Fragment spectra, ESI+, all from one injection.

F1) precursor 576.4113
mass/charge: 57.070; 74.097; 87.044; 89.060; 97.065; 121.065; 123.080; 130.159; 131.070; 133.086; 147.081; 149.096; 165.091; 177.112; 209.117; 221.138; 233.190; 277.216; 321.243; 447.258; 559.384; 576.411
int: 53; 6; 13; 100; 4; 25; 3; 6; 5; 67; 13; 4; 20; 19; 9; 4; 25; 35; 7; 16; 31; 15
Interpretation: The ion is C30H58NO9+. Retention time: 5.6 min.
Peak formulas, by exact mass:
- 576.411 = precursor
- 559.384 = C30H55O9+ (NH3 lost)
- 447.258 = C22H39O9+
- 277.216 = C18H29O2+
- 233.190 = C16H25O+
- 209.117 = C12H17O3+
- 177.112 = C8H17O4+
- 165.091 = C10H13O2+
- 149.096 = C10H13O+
- 147.081 = C10H11O+
- 133.086 = C6H13O3+
- 131.070 = C6H11O3+
- 121.065 = C8H9O+
- 97.065 = C6H9O+
- 89.060 = C4H9O2+
- 87.044 = C4H7O2+
- 57.070 = C4H9+

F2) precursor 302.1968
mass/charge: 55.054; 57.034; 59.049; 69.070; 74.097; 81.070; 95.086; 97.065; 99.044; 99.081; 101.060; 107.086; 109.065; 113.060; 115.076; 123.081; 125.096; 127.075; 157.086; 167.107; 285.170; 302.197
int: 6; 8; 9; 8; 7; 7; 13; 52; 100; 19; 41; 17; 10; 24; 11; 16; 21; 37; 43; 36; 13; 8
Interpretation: The ion is C15H28NO5+. Retention time: 5.6 min.
Peak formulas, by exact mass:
- 302.197 = precursor
- 285.170 = C15H25O5+ (NH3 lost)
- 167.107 = C10H15O2+
- 157.086 = C8H13O3+
- 127.075 = C7H11O2+
- 125.096 = C8H13O+
- 123.081 = C8H11O+
- 115.076 = C6H11O2+
- 113.060 = C6H9O2+
- 109.065 = C7H9O+
- 107.086 = C8H11+
- 101.060 = C5H9O2+
- 99.081 = C6H11O+
- 99.044 = C5H7O2+
- 97.065 = C6H9O+
- 95.086 = C7H11+
- 81.070 = C6H9+
- 69.070 = C5H9+
- 59.049 = C3H7O+
- 57.034 = C3H5O+
- 55.054 = C4H7+

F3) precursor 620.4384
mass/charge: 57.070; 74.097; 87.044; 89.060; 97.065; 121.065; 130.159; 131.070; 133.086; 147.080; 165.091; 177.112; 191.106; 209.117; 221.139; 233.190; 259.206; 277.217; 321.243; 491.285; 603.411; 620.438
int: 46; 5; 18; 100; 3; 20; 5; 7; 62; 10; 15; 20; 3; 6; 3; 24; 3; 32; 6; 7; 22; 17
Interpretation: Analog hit: Nonoxynol-9 | CCCCCCCCCc1ccc(OCCOCCOCCOCCOCCOCCOCCOCCOCCO)cc1 | [M+NH4]+ | delta -14.0157 | -CH2. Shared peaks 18, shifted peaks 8. Likely C32H58O10, observed as [M+NH4]+. Reads as one CH2 fewer (demethylated form or lower homolog). Treat the relationship as a lead only. Retention time: 5.6 min.
Peak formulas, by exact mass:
- 620.438 = precursor
- 603.411 = C32H59O10+ (NH3 lost)
- 491.285 = C24H43O10+
- 321.243 = C20H33O3+
- 277.217 = C18H29O2+
- 259.206 = C18H27O+
- 233.190 = C16H25O+
- 221.139 = C10H21O5+
- 209.117 = C12H17O3+
- 191.106 = C12H15O2+
- 177.112 = C8H17O4+
- 165.091 = C10H13O2+
- 147.080 = C10H11O+
- 133.086 = C6H13O3+
- 131.070 = C6H11O3+
- 121.065 = C8H9O+
- 89.060 = C4H9O2+
- 87.044 = C4H7O2+
- 57.070 = C4H9+

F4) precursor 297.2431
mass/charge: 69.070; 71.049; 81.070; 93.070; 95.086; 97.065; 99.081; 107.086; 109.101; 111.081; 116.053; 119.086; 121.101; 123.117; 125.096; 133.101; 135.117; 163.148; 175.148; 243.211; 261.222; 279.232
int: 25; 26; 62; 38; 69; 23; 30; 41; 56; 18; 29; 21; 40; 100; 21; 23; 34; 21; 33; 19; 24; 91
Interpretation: The ion is C18H33O3+. Retention time: 5.6 min.
Peak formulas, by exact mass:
- 279.232 = C18H31O2+ (H2O lost)
- 261.222 = C18H29O+ (2 H2O lost)
- 243.211 = C18H27+ (3 H2O lost)
- 163.148 = C12H19+
- 135.117 = C10H15+
- 133.101 = C10H13+
- 125.096 = C8H13O+
- 123.117 = C9H15+
- 121.101 = C9H13+
- 119.086 = C9H11+
- 111.081 = C7H11O+
- 109.101 = C8H13+
- 107.086 = C8H11+
- 99.081 = C6H11O+
- 97.065 = C6H9O+
- 95.086 = C7H11+
- 93.070 = C7H9+
- 81.070 = C6H9+
- 71.049 = C4H7O+
- 69.070 = C5H9+

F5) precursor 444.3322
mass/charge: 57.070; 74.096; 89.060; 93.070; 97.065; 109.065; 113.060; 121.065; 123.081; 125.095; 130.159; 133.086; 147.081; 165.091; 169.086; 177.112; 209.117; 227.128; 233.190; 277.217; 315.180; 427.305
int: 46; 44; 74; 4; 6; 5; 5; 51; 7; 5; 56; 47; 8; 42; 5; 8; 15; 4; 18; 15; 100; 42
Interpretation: The ion is C24H46NO6+. Retention time: 5.6 min.
Peak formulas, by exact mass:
- 427.305 = C24H43O6+ (NH3 lost)
- 315.180 = C16H27O6+
- 233.190 = C16H25O+
- 227.128 = C12H19O4+
- 209.117 = C12H17O3+
- 169.086 = C9H13O3+
- 165.091 = C10H13O2+
- 147.081 = C10H11O+
- 125.095 = C8H13O+
- 123.081 = C8H11O+
- 121.065 = C8H9O+
- 113.060 = C6H9O2+
- 109.065 = C7H9O+
- 97.065 = C6H9O+
- 93.070 = C7H9+
- 57.070 = C4H9+

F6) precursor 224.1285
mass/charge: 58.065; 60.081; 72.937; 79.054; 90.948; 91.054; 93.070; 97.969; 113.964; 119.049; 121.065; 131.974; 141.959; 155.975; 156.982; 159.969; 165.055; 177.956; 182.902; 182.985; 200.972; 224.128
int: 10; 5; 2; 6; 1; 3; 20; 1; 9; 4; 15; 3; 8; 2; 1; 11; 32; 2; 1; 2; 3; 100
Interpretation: The ion is C12H18NO3+. Retention time: 5.6 min.
Peak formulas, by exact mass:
- 224.128 = precursor
- 165.055 = C9H9O3+ (C3H9N lost)
- 121.065 = C8H9O+
- 119.049 = C8H7O+
- 93.070 = C7H9+
- 91.054 = C7H7+
- 79.054 = C6H7+
- 60.081 = C3H10N+
- 58.065 = C3H8N+

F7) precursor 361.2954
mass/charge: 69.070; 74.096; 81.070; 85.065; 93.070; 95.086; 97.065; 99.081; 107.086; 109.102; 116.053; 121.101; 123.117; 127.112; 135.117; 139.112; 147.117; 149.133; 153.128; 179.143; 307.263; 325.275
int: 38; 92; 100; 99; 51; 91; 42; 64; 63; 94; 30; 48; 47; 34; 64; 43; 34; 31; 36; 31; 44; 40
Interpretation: Ion C20H41O5+, likely [M+H]+ of C20H40O5; structure open. Retention time: 5.6 min.
Peak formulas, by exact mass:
- 325.275 = C20H37O3+ (2 H2O lost)
- 307.263 = C20H35O2+ (3 H2O lost)
- 179.143 = C12H19O+
- 153.128 = C10H17O+
- 149.133 = C11H17+
- 147.117 = C11H15+
- 139.112 = C9H15O+
- 135.117 = C10H15+
- 127.112 = C8H15O+
- 123.117 = C9H15+
- 121.101 = C9H13+
- 109.102 = C8H13+
- 107.086 = C8H11+
- 99.081 = C6H11O+
- 97.065 = C6H9O+
- 95.086 = C7H11+
- 93.070 = C7H9+
- 85.065 = C5H9O+
- 81.070 = C6H9+
- 69.070 = C5H9+

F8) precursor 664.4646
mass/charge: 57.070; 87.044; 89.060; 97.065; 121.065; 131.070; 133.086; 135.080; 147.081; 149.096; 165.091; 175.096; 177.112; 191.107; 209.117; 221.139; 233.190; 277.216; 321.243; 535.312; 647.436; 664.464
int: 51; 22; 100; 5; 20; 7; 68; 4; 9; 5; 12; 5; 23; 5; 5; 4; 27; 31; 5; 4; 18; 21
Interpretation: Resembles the [M+NH4]+ spectrum of Nonoxynol-9 (CCCCCCCCCc1ccc(OCCOCCOCCOCCOCCOCCOCCOCCOCCO)cc1, m/z 634.4525); the precursor differs by +CH2O. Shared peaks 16, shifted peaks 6. That gives C34H62O11 ([M+NH4]+). The formula is firmer than the structure. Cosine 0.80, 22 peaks. Retention time: 5.6 min.
Peak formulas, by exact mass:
- 664.464 = precursor
- 647.436 = C34H63O11+ (NH3 lost)
- 321.243 = C20H33O3+
- 277.216 = C18H29O2+
- 221.139 = C10H21O5+
- 209.117 = C12H17O3+
- 191.107 = C12H15O2+
- 177.112 = C8H17O4+
- 175.096 = C8H15O4+
- 165.091 = C10H13O2+
- 149.096 = C10H13O+
- 147.081 = C10H11O+
- 135.080 = C9H11O+
- 133.086 = C6H13O3+
- 131.070 = C6H11O3+
- 121.065 = C8H9O+
- 89.060 = C4H9O2+
- 87.044 = C4H7O2+
- 57.070 = C4H9+

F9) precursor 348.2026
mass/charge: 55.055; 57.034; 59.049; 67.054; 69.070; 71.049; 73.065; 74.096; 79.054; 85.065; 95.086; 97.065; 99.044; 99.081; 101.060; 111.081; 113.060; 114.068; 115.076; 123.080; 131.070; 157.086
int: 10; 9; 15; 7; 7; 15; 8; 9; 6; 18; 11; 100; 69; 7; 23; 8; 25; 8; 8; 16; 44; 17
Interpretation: Ion C16H30NO7+, likely [M+NH4]+ of C16H26O7; structure open. Retention time: 5.6 min.
Peak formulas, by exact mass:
- 157.086 = C8H13O3+
- 131.070 = C6H11O3+
- 123.080 = C8H11O+
- 115.076 = C6H11O2+
- 113.060 = C6H9O2+
- 111.081 = C7H11O+
- 101.060 = C5H9O2+
- 99.081 = C6H11O+
- 99.044 = C5H7O2+
- 97.065 = C6H9O+
- 95.086 = C7H11+
- 85.065 = C5H9O+
- 79.054 = C6H7+
- 73.065 = C4H9O+
- 71.049 = C4H7O+
- 69.070 = C5H9+
- 67.054 = C5H7+
- 59.049 = C3H7O+
- 57.034 = C3H5O+
- 55.055 = C4H7+

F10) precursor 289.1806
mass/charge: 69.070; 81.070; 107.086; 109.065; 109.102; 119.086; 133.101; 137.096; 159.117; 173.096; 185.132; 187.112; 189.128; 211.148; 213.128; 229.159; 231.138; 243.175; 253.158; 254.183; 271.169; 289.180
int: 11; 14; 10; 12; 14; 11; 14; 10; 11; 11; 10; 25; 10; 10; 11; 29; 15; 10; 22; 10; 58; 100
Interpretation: The ion is C18H25O3+. Retention time: 5.6 min.
Peak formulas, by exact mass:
- 289.180 = precursor
- 271.169 = C18H23O2+ (H2O lost)
- 253.158 = C18H21O+ (2 H2O lost)
- 243.175 = C17H23O+ (CH2O2 lost)
- 231.138 = C15H19O2+ (C3H6O lost)
- 229.159 = C16H21O+ (C2H4O2 lost)
- 213.128 = C15H17O+ (C3H8O2 lost)
- 211.148 = C16H19+ (C2H6O3 lost)
- 189.128 = C13H17O+
- 187.112 = C13H15O+
- 185.132 = C14H17+
- 173.096 = C12H13O+
- 159.117 = C12H15+
- 137.096 = C9H13O+
- 133.101 = C10H13+
- 119.086 = C9H11+
- 109.102 = C8H13+
- 109.065 = C7H9O+
- 107.086 = C8H11+
- 81.070 = C6H9+
- 69.070 = C5H9+
Structure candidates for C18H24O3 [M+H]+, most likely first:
- CC(=O)C=CC=C(C)C=CC1=C(C)C(=O)C(O)CC1(C)C, p=0.38
- something else, p=0.62

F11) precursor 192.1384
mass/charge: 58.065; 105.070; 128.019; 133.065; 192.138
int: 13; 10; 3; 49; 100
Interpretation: The ion is C12H18NO+. Retention time: 5.6 min.
Peak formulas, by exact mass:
- 192.138 = precursor
- 133.065 = C9H9O+ (C3H9N lost)
- 105.070 = C8H9+ (C4H9NO lost)
- 58.065 = C3H8N+
Structure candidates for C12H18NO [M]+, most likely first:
- (4-acetylphenyl)methyl-trimethylazanium, CC(=O)c1ccc(C[N+](C)(C)C)cc1, p=0.30
- something else, p=0.70

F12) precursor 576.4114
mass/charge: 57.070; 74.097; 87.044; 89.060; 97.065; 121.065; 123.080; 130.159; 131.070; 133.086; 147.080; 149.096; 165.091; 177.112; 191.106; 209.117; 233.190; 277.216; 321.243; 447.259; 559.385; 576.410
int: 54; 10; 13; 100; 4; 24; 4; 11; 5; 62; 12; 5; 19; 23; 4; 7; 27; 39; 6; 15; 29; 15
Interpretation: The ion is C30H58NO9+. Retention time: 5.7 min.
Peak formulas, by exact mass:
- 576.410 = precursor
- 559.385 = C30H55O9+ (NH3 lost)
- 447.259 = C22H39O9+
- 277.216 = C18H29O2+
- 233.190 = C16H25O+
- 209.117 = C12H17O3+
- 191.106 = C12H15O2+
- 177.112 = C8H17O4+
- 165.091 = C10H13O2+
- 149.096 = C10H13O+
- 147.080 = C10H11O+
- 133.086 = C6H13O3+
- 131.070 = C6H11O3+
- 121.065 = C8H9O+
- 97.065 = C6H9O+
- 89.060 = C4H9O2+
- 87.044 = C4H7O2+
- 57.070 = C4H9+

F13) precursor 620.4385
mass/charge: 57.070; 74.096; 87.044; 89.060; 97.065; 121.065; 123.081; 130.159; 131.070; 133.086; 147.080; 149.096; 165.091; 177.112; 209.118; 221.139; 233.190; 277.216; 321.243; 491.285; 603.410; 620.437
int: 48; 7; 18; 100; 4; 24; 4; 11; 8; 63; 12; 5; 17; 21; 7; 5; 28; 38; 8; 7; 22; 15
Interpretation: The ion is C32H62NO10+. Retention time: 5.7 min.
Peak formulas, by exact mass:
- 620.437 = precursor
- 603.410 = C32H59O10+ (NH3 lost)
- 491.285 = C24H43O10+
- 321.243 = C20H33O3+
- 277.216 = C18H29O2+
- 233.190 = C16H25O+
- 221.139 = C10H21O5+
- 209.118 = C12H17O3+
- 177.112 = C8H17O4+
- 165.091 = C10H13O2+
- 149.096 = C10H13O+
- 147.080 = C10H11O+
- 133.086 = C6H13O3+
- 131.070 = C6H11O3+
- 121.065 = C8H9O+
- 89.060 = C4H9O2+
- 87.044 = C4H7O2+
- 57.070 = C4H9+

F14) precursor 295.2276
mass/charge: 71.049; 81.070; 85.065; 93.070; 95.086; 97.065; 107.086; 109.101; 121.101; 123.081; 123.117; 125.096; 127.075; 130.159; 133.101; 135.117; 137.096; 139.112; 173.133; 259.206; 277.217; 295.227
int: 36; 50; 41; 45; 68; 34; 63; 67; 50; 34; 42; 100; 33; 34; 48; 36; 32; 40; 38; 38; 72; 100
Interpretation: The ion is C18H31O3+. Retention time: 5.7 min.
Peak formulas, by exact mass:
- 295.227 = precursor
- 277.217 = C18H29O2+ (H2O lost)
- 259.206 = C18H27O+ (2 H2O lost)
- 139.112 = C9H15O+
- 137.096 = C9H13O+
- 135.117 = C10H15+
- 133.101 = C10H13+
- 127.075 = C7H11O2+
- 125.096 = C8H13O+
- 123.117 = C9H15+
- 123.081 = C8H11O+
- 121.101 = C9H13+
- 109.101 = C8H13+
- 107.086 = C8H11+
- 97.065 = C6H9O+
- 95.086 = C7H11+
- 93.070 = C7H9+
- 85.065 = C5H9O+
- 81.070 = C6H9+
- 71.049 = C4H7O+

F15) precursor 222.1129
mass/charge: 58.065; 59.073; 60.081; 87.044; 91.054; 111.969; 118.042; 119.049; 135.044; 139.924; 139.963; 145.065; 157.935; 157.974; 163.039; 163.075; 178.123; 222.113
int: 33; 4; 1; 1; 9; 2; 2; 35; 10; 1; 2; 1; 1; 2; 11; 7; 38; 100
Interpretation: The ion is C12H16NO3+. Retention time: 5.7 min.
Peak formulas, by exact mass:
- 222.113 = precursor
- 178.123 = C11H16NO+ (CO2 lost)
- 163.075 = C10H11O2+ (C2H5NO lost)
- 163.039 = C9H7O3+ (C3H9N lost)
- 135.044 = C8H7O2+ (C4H9NO lost)
- 119.049 = C8H7O+
- 91.054 = C7H7+
- 58.065 = C3H8N+
Structure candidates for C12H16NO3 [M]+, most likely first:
- C[N+](C)(C)CC(=O)c1ccc(C(=O)O)cc1 (in silico), p=0.09
- C[N+](C)(C)C(C(=O)O)C(=O)c1ccccc1 (in silico), p=0.07
- something else, p=0.84

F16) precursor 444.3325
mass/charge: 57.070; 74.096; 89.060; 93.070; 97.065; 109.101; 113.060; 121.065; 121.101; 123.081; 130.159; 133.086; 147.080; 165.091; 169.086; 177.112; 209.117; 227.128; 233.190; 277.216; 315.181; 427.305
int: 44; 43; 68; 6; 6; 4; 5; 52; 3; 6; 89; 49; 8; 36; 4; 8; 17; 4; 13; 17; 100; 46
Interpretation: The ion is C24H46NO6+. Retention time: 5.7 min.
Peak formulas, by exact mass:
- 427.305 = C24H43O6+ (NH3 lost)
- 315.181 = C16H27O6+
- 233.190 = C16H25O+
- 209.117 = C12H17O3+
- 169.086 = C9H13O3+
- 165.091 = C10H13O2+
- 147.080 = C10H11O+
- 123.081 = C8H11O+
- 121.065 = C8H9O+
- 113.060 = C6H9O2+
- 97.065 = C6H9O+
- 93.070 = C7H9+
- 57.070 = C4H9+

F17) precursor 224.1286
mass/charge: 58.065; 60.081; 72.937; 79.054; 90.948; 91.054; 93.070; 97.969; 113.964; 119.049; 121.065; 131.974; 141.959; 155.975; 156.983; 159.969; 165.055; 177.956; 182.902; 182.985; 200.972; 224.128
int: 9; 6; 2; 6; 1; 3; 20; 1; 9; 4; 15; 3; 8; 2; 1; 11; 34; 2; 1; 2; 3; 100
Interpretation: The ion is C12H18NO3+. Retention time: 5.7 min.
Peak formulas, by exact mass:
- 224.128 = precursor
- 165.055 = C9H9O3+ (C3H9N lost)
- 121.065 = C8H9O+
- 119.049 = C8H7O+
- 93.070 = C7H9+
- 91.054 = C7H7+
- 79.054 = C6H7+
- 60.081 = C3H10N+
- 58.065 = C3H8N+

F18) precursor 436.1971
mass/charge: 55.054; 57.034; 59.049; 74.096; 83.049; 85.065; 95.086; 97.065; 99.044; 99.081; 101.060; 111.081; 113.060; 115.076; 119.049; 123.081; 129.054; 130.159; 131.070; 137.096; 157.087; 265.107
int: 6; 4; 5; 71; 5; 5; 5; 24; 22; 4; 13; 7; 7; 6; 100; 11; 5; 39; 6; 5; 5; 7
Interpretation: The ion is C22H30NO8+. Likely class: Benzene and substituted derivatives. Retention time: 5.7 min.
Peak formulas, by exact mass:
- 265.107 = C14H17O5+
- 157.087 = C8H13O3+
- 137.096 = C9H13O+
- 131.070 = C6H11O3+
- 129.054 = C6H9O3+
- 123.081 = C8H11O+
- 119.049 = C8H7O+
- 115.076 = C6H11O2+
- 113.060 = C6H9O2+
- 111.081 = C7H11O+
- 101.060 = C5H9O2+
- 99.081 = C6H11O+
- 99.044 = C5H7O2+
- 97.065 = C6H9O+
- 95.086 = C7H11+
- 85.065 = C5H9O+
- 83.049 = C5H7O+
- 59.049 = C3H7O+
- 57.034 = C3H5O+
- 55.054 = C4H7+

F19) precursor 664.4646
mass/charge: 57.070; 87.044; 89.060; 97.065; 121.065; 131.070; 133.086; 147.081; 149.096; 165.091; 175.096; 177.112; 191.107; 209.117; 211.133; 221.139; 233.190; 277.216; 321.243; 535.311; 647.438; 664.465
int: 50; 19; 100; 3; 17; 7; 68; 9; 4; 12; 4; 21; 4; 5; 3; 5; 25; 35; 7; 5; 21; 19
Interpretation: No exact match. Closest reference: Nonoxynol-9, CCCCCCCCCc1ccc(OCCOCCOCCOCCOCCOCCOCCOCCOCCO)cc1 ([M+NH4]+ 634.4525), shifted by +30.0106 (+CH2O). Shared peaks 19, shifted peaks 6. That gives C34H62O11 ([M+NH4]+). Treat the relationship as a lead only. Retention time: 5.7 min.
Peak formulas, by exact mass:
- 664.465 = precursor
- 647.438 = C34H63O11+ (NH3 lost)
- 321.243 = C20H33O3+
- 277.216 = C18H29O2+
- 221.139 = C10H21O5+
- 211.133 = C12H19O3+
- 209.117 = C12H17O3+
- 191.107 = C12H15O2+
- 177.112 = C8H17O4+
- 175.096 = C8H15O4+
- 165.091 = C10H13O2+
- 149.096 = C10H13O+
- 147.081 = C10H11O+
- 133.086 = C6H13O3+
- 131.070 = C6H11O3+
- 121.065 = C8H9O+
- 89.060 = C4H9O2+
- 87.044 = C4H7O2+
- 57.070 = C4H9+

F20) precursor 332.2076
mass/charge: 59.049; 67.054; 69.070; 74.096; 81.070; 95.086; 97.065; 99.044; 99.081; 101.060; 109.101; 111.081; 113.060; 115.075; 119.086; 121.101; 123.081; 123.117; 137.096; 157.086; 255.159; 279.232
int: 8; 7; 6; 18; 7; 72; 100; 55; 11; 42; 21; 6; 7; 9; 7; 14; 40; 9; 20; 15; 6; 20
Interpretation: Ion C16H30NO6+, likely [M+NH4]+ of C16H26O6; structure open. Retention time: 5.7 min.
Peak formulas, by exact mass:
- 255.159 = C14H23O4+ (C2H7NO2 lost)
- 157.086 = C8H13O3+
- 137.096 = C9H13O+
- 123.117 = C9H15+
- 123.081 = C8H11O+
- 121.101 = C9H13+
- 119.086 = C9H11+
- 115.075 = C6H11O2+
- 113.060 = C6H9O2+
- 111.081 = C7H11O+
- 109.101 = C8H13+
- 101.060 = C5H9O2+
- 99.081 = C6H11O+
- 99.044 = C5H7O2+
- 97.065 = C6H9O+
- 95.086 = C7H11+
- 81.070 = C6H9+
- 69.070 = C5H9+
- 67.054 = C5H7+
- 59.049 = C3H7O+

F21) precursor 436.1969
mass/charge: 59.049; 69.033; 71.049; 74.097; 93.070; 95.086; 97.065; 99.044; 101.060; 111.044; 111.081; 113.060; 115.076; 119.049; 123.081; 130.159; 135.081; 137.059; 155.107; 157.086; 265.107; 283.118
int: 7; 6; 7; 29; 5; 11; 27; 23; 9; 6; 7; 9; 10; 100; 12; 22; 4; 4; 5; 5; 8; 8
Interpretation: The ion is C22H30NO8+. Retention time: 5.8 min.
Peak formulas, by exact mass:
- 283.118 = C14H19O6+
- 265.107 = C14H17O5+
- 157.086 = C8H13O3+
- 155.107 = C9H15O2+
- 137.059 = C8H9O2+
- 135.081 = C9H11O+
- 123.081 = C8H11O+
- 119.049 = C8H7O+
- 115.076 = C6H11O2+
- 113.060 = C6H9O2+
- 111.081 = C7H11O+
- 111.044 = C6H7O2+
- 101.060 = C5H9O2+
- 99.044 = C5H7O2+
- 97.065 = C6H9O+
- 95.086 = C7H11+
- 93.070 = C7H9+
- 71.049 = C4H7O+
- 69.033 = C4H5O+
- 59.049 = C3H7O+

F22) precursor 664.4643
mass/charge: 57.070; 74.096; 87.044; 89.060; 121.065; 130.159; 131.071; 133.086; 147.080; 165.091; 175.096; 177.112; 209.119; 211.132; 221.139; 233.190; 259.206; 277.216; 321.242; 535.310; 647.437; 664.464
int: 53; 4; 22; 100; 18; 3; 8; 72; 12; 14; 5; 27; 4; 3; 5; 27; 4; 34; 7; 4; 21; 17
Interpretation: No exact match. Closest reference: Nonoxynol-9, CCCCCCCCCc1ccc(OCCOCCOCCOCCOCCOCCOCCOCCOCCO)cc1 ([M+NH4]+ 634.4525), shifted by +30.0106 (+CH2O). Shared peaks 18, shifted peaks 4. Formula C34H62O11, [M+NH4]+. Treat the relationship as a lead only. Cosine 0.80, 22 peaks. Retention time: 5.8 min.
Peak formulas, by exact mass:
- 664.464 = precursor
- 647.437 = C34H63O11+ (NH3 lost)
- 321.242 = C20H33O3+
- 277.216 = C18H29O2+
- 221.139 = C10H21O5+
- 211.132 = C12H19O3+
- 209.119 = C12H17O3+
- 177.112 = C8H17O4+
- 175.096 = C8H15O4+
- 165.091 = C10H13O2+
- 147.080 = C10H11O+
- 133.086 = C6H13O3+
- 131.071 = C6H11O3+
- 121.065 = C8H9O+
- 89.060 = C4H9O2+
- 87.044 = C4H7O2+
- 57.070 = C4H9+

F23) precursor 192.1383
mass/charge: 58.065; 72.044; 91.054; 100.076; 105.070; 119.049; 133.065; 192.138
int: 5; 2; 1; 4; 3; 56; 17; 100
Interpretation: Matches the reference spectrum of DEET. Formula C12H17NO, ion [M+H]+, structure CCN(CC)C(=O)c1cccc(C)c1. Regioisomers cannot be ruled out by MS2. Belongs to Benzenoids > Benzene and substituted derivatives. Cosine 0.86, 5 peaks. Retention time: 5.8 min.
Peak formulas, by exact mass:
- 192.138 = precursor
- 133.065 = C9H9O+ (C3H9N lost)
- 119.049 = C8H7O+ (C4H11N lost)
- 105.070 = C8H9+ (C4H9NO lost)
- 100.076 = C5H10NO+ (C7H8 lost)
- 91.054 = C7H7+
- 72.044 = C3H6NO+

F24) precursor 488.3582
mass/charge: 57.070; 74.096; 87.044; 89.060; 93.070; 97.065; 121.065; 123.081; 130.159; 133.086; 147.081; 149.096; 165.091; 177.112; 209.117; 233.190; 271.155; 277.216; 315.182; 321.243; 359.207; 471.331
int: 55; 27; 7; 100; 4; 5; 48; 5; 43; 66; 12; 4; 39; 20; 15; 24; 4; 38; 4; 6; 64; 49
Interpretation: The ion is C26H50NO7+. Likely class: Benzene and substituted derivatives. Retention time: 5.9 min.
Peak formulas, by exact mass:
- 471.331 = C26H47O7+ (NH3 lost)
- 359.207 = C18H31O7+
- 271.155 = C14H23O5+
- 233.190 = C16H25O+
- 209.117 = C12H17O3+
- 165.091 = C10H13O2+
- 149.096 = C10H13O+
- 147.081 = C10H11O+
- 123.081 = C8H11O+
- 121.065 = C8H9O+
- 97.065 = C6H9O+
- 93.070 = C7H9+
- 87.044 = C4H7O2+
- 57.070 = C4H9+

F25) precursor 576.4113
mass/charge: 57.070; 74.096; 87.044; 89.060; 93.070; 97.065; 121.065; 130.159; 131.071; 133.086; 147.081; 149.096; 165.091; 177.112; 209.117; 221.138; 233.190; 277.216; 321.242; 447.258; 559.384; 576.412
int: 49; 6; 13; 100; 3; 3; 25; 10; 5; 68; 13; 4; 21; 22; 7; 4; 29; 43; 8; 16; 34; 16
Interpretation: The ion is C30H58NO9+. Retention time: 5.9 min.
Peak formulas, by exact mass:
- 576.412 = precursor
- 559.384 = C30H55O9+ (NH3 lost)
- 447.258 = C22H39O9+
- 277.216 = C18H29O2+
- 233.190 = C16H25O+
- 221.138 = C10H21O5+
- 209.117 = C12H17O3+
- 177.112 = C8H17O4+
- 165.091 = C10H13O2+
- 149.096 = C10H13O+
- 147.081 = C10H11O+
- 133.086 = C6H13O3+
- 131.071 = C6H11O3+
- 121.065 = C8H9O+
- 89.060 = C4H9O2+
- 87.044 = C4H7O2+
- 57.070 = C4H9+

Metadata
Species named by the depositors: Cyanobacteria
Acquired on: Q Exactive
Study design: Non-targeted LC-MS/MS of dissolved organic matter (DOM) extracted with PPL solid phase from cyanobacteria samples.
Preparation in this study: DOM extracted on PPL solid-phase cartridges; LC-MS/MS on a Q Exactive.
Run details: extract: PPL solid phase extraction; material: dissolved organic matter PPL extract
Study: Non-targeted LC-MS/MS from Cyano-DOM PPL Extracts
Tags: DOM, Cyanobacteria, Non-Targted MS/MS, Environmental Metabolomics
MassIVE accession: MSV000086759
